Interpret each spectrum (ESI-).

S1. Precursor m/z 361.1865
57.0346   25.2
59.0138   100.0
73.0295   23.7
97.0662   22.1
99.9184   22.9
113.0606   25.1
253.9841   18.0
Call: Composition C17H29O8-; not identified further. RT 692 s. CE 30.
Assigned peaks: 57.0346 C3H5O-; 59.0138 C2H3O2-; 73.0295 C3H5O2-; 97.0662 C6H9O-; 113.0606 C6H9O2-

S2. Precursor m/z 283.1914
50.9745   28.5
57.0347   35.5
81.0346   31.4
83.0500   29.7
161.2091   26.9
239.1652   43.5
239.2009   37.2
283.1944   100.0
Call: Composition C16H27O4-; not identified further. RT 692 s. CE 30.
Assigned peaks: 57.0347 C3H5O-; 81.0346 C5H5O-; 83.0500 C5H7O-; 239.1652 C14H23O3- (C2H4O lost); 239.2009 C15H27O2- (CO2 lost); 283.1944 C16H27O4- precursor

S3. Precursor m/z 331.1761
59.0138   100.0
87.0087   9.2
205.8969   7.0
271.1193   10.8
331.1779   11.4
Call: Composition C16H27O7-; not identified further. RT 692 s. CE 30.
Assigned peaks: 59.0138 C2H3O2-; 87.0087 C3H3O3-; 271.1193 C13H19O6- (C3H8O lost); 331.1779 C16H27O7- precursor

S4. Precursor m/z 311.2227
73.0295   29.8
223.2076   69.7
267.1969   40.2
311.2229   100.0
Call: Composition C18H31O4-; not identified further. RT 692 s. CE 30.
Assigned peaks: 73.0295 C3H5O2-; 223.2076 C15H27O- (C3H4O3 lost); 267.1969 C16H27O3- (C2H4O lost); 311.2229 C18H31O4- precursor

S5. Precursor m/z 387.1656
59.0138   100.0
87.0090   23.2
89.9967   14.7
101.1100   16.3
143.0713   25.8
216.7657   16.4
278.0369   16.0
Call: Composition C18H27O9-; not identified further. RT 692 s. CE 30.
Assigned peaks: 59.0138 C2H3O2-; 87.0090 C3H3O3-; 143.0713 C7H11O3-

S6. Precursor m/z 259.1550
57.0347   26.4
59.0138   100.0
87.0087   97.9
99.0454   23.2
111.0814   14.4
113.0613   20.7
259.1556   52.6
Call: Composition C13H23O5-; not identified further. RT 692 s. CE 30.
Assigned peaks: 57.0347 C3H5O-; 59.0138 C2H3O2-; 87.0087 C3H3O3- (C10H20O2 lost); 99.0454 C5H7O2- (C8H16O3 lost); 111.0814 C7H11O- (C6H12O4 lost); 113.0613 C6H9O2- (C7H14O3 lost); 259.1556 C13H23O5- precursor

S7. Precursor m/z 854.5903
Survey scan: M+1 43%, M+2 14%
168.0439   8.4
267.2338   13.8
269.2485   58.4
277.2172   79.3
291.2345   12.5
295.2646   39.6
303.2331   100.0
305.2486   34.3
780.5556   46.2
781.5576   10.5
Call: Level 3: PC 37:4 | C45H82NO8P | [M+CH3COO]-. RT 691 s. CE 30.
Assigned peaks: 168.0439 C4H11NO4P-; 267.2338 C17H31O2-; 269.2485 C17H33O2-; 277.2172 C18H29O2-; 295.2646 C19H35O2-; 303.2331 C20H31O2-; 305.2486 C20H33O2-; 780.5556 C44H79NO8P- (C3H6O2 lost)

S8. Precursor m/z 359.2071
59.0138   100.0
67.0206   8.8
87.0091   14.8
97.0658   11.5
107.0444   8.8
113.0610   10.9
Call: Composition C18H31O7-; not identified further. RT 691 s. CE 30.
Assigned peaks: 59.0138 C2H3O2-; 87.0091 C3H3O3-; 97.0658 C6H9O-; 113.0610 C6H9O2-

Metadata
Instrument: Thermo Orbitrap ID-X Tribrid
Study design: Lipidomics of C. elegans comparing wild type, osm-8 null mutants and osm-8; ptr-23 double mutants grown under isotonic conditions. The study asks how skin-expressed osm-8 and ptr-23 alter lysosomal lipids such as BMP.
This injection: method: negative mode lipidomics, C18; run type: pooled QC; material: Worms; chromatography: Reversed phase; Thermo Accucore Vanquish C18+ UHPLC (100 x 2.1mm, 1.5um)
Dataset: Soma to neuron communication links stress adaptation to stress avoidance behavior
